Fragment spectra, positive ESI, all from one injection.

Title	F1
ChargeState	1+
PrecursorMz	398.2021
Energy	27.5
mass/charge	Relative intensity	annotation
69.0342	95	C4H5O+
70.0658	238
71.0498	73	C4H7O+
72.0812	83
81.0342	142	C5H5O+
84.0450	85
84.0813	78
84.9232	45
85.0290	729	C4H5O2+
86.0969	135
95.0493	60	C6H7O+
97.0286	140	C5H5O2+
99.0444	371	C5H7O2+
103.0393	845	C4H7O3+
107.0492	59	C7H7O+
109.0286	158	C6H5O2+
120.0813	48
127.0390	999	C6H7O3+
141.8474	55
145.0495	295	C6H9O4+
163.0603	412	C6H11O5+
187.0590	70
289.0901	85
368.0346	75
-> Composition C16H32NO10+; not identified further. Estimated probability 1.00.

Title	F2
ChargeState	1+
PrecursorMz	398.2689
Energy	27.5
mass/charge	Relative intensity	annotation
70.0657	76	C4H8N+
79.0549	101	C6H7+
81.0707	110	C6H9+
83.0863	82	C6H11+
91.0548	92	C7H7+
93.0705	210	C7H9+
105.0698	111	C8H9+
107.0857	83	C8H11+
121.0653	97	C8H9O+
147.0441	177	C9H7O2+
149.0599	178	C9H9O2+
161.0598	135	C10H9O2+
254.1760	91	C14H24NO3+ (loss of C11H12)
398.2680	999	C25H36NO3+ (precursor)
-> Composition C25H36NO3+; not identified further. Estimated probability 0.98.

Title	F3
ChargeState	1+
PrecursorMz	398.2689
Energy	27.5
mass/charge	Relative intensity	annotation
67.0551	65	C5H7+
70.0658	285	C4H8N+
81.0705	68	C6H9+
91.0550	116	C7H7+
93.0703	152	C7H9+
95.0858	72	C7H11+
96.0811	50	C6H10N+
100.0760	68	C5H10NO+
105.0704	171	C8H9+
107.0857	100	C8H11+
114.0552	78	C5H8NO2+
116.0710	106	C5H10NO2+
117.0704	72	C9H9+
119.0858	159	C9H11+
121.1012	97	C9H13+
128.0709	93	C6H10NO2+
131.0859	54	C10H11+
133.1012	100	C10H13+
143.0858	67	C11H11+
145.1008	100	C11H13+
148.1118	79	C10H14N+
157.1007	73	C12H13+
168.1020	296	C9H14NO2+
178.0863	86	C10H12NO2+
192.1023	78	C11H14NO2+
194.1170	99
309.1106	56
398.2684	999	C25H36NO3+ (precursor)
-> Composition C25H36NO3+; not identified further. Estimated probability 0.99.

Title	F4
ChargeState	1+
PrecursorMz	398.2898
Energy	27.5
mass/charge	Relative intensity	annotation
57.0706	306	C4H9+
87.0447	711	C4H7O2+
121.0648	478	C8H9O+
183.1014	999	C10H15O3+
-> Composition C22H40NO5+; not identified further. Estimated probability 0.97.

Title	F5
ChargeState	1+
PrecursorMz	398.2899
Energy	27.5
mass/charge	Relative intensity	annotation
55.0549	153	C4H7+
57.0706	93	C4H9+
67.0550	455	C5H7+
69.0705	199	C5H9+
79.0549	647	C6H7+
81.0706	407	C6H9+
91.0547	456	C7H7+
93.0705	999	C7H9+
95.0496	203	C6H7O+
95.0861	313	C7H11+
105.0704	400	C8H9+
107.0857	375	C8H11+
109.1015	98	C8H13+
115.0390	122	C5H7O3+
117.0702	118	C9H9+
119.0858	277	C9H11+
121.1013	300	C9H13+
131.0857	125	C10H11+
133.1013	178	C10H13+
135.1168	289	C10H15+
145.1015	151	C11H13+
147.1166	156	C11H15+
149.1326	136	C11H17+
159.1170	123	C12H15+
161.1330	142	C12H17+
313.2165	203	C21H29O2+ (loss of CH11NO3)
331.2271	581	C21H31O3+ (loss of CH9NO2)
363.2538	154	C22H35O4+ (loss of H2O + NH3)
-> Ion C22H40NO5+, likely [M+NH4]+ of C22H36O5; structure open. Estimated probability 0.88.

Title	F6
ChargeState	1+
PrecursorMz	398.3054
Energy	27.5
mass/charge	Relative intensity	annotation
65.0393	20
71.0862	32
81.0705	23
91.0547	999	C7H7+
93.0704	20
95.0859	25
108.0811	205	C7H10N+
109.0651	20
165.1273	23
291.2314	26
300.2312	20
398.3052	112	C26H40NO2+ (precursor)
-> Composition C26H40NO2+; not identified further. Class: Fatty Acyls. Estimated probability 1.00.

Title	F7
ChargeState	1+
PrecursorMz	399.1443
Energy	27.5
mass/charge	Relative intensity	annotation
56.0503	224	C3H6N+
61.0114	77	C2H5S+
69.0341	78	C4H5O+
70.0657	26
74.0242	79	C2H4NO2+
74.0607	92	C3H8NO+
75.0268	37
84.0449	36	C4H6NO+
97.0288	999	C5H5O2+
102.0554	325	C4H8NO2+
122.1222	27
136.0618	906	C5H6N5+ protonated adenine
145.0322	35	C6H9O2S+
221.2149	27
250.0929	755
264.0929	35	C11H14N5OS+ (loss of C4H9NO4)
288.8943	26
298.0971	128	C11H16N5O3S+ (loss of C4H7NO2)
-> Putatively S-adenosyl-L-methionine (C15H22N6O5S, [M+H]+): C[S+](CCC(N)C(=O)[O-])CC1OC(n2cnc3c(N)ncnc32)C(O)C1O. Compound class: Nucleosides, nucleotides, and analogues / 5-deoxyribonucleosides.

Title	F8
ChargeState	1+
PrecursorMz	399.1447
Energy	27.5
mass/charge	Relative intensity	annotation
56.0503	208	C3H6N+
61.0115	88	C2H5S+
69.0343	98	C4H5O+
70.0658	39
74.0244	69	C2H4NO2+
74.0607	76	C3H8NO+
75.0270	24
84.0451	26	C4H6NO+
97.0289	907	C5H5O2+
102.0554	380	C4H8NO2+
136.0619	999	C5H6N5+ protonated adenine
145.0321	28	C6H9O2S+
250.0933	774	C10H12N5O3+ (piece *CC1OC(n2cnc3c(N)ncnc32)C(O)C1O)
264.0897	34
298.0965	145
-> Level 2: S-adenosyl-L-methionine | C15H22N6O5S | [M+H]+ | OC1C(O)C(C[S+](C)CCC(N)C(=O)[O-])OC1n1cnc2c(N)ncnc21.

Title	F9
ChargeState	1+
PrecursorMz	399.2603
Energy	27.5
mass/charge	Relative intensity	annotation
55.0549	179	C4H7+
70.0659	365	C4H8N+
82.0655	106	C5H8N+
83.0497	84	C5H7O+
83.0861	196	C6H11+
84.0446	60	C4H6NO+
84.0814	121	C5H10N+
86.0969	172	C5H12N+
100.0761	274	C5H10NO+
100.1125	499	C6H14N+
110.0717	144	C5H8N3+
111.0445	302	C6H7O2+
120.0807	80	C8H10N+
126.0920	80	C7H12NO+
128.0706	292	C6H10NO2+
128.1071	71	C7H14NO+
140.0709	86	C7H10NO2+
182.1539	759	C11H20NO+
210.1488	999	C12H20NO2+ (loss of C7H15N3O3)
227.1750	54
255.1705	101	C13H23N2O3+ (loss of C6H12N2O2)
272.1989	58
321.2885	59
337.2149	244
342.3391	61
354.2390	130	C18H32N3O4+ (loss of CH3NO)
382.2332	176
399.2607	177	C19H35N4O5+ (precursor)
-> Ion C19H35N4O5+, likely [M+H]+ of C19H34N4O5; structure open. Class: Carboxylic acids and derivatives. Estimated probability 0.83.

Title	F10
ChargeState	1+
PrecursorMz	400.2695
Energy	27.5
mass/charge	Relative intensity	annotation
55.0186	94	C3H3O+
55.0550	94	C4H7+
67.0549	354	C5H7+
69.0705	200	C5H9+
72.0352	69
79.0550	236	C6H7+
81.0705	999	C6H9+
91.0548	132	C7H7+
93.0705	141	C7H9+
95.0496	153	C6H7O+
95.0861	209	C7H11+
105.0703	148	C8H9+
107.0859	84	C8H11+
109.0650	230	C7H9O+
119.0860	157	C9H11+
121.0646	73	C8H9O+
121.1017	74	C9H13+
123.0810	111	C8H11O+
127.0392	115	C6H7O3+
133.1013	139	C10H13+
135.0802	81	C9H11O+
145.1008	110	C11H13+
147.1166	95	C11H15+
219.1371	78
265.1440	84
329.2122	211	C21H29O3+ (loss of H9NO3)
347.2213	650
365.2321	173	C21H33O5+ (loss of H2O + NH3)
-> Ion C21H38NO6+, likely [M+NH4]+ of C21H34O6; structure open. Estimated probability 0.92.
Chance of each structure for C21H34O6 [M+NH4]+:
CCCCC(O)CC(O)C=CC1C(O)CC(=O)C1CCCCC=CC(=O)O: 0.21
other: 0.79

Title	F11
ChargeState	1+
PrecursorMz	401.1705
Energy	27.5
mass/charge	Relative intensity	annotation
68.0215	23
84.0813	38
93.0704	27
100.0761	29
107.0493	175	C7H7O+
121.0650	67	C8H9O+
142.0333	29
144.0805	138	C10H10N+
146.0601	35
159.0679	31
160.0756	31
172.0760	135	C11H10NO+
178.0775	43
179.0850	38
207.0805	141	C15H11O+ (loss of C6H14N2O5)
225.0918	64	C15H13O2+ (loss of C6H12N2O4)
238.1232	145	C16H16NO+ (loss of C5H9NO5)
248.1073	345	C17H14NO+ (loss of C4H11NO5)
257.8746	29
266.0889	55
266.1174	999	C17H16NO2+ (loss of C4H9NO4)
337.1493	30
355.1647	217
383.1160	36
383.1606	126	C21H23N2O5+ (loss of H2O)
-> Ion C21H25N2O6+, likely [M+H]+ of C21H24N2O6; structure open. Estimated probability 0.91.

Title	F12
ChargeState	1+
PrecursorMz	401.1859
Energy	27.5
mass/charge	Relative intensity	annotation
91.0546	42	C7H7+
104.9826	21
107.0496	62	C7H7O+
115.0542	48	C9H7+
117.0573	37
118.0655	400	C8H8N+
130.0651	60	C9H8N+
132.0809	749	C9H10N+
142.0659	26
143.0736	54
144.0807	177	C10H10N+
146.0601	726	C9H8NO+
170.0601	35
188.0705	999	C11H10NO2+
224.1063	135
270.1129	92	C16H16NO3+ (loss of C9H9N)
283.2997	22
389.1513	27
396.0860	24
-> Tentative composition C25H25N2O3+. Estimated probability 0.61.

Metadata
Study organism: Marchantia polymorpha
Instrument: Q Exactive
Title: Reference metabolome of Marchantia polymorpha, several tissues, redundant spectra removed
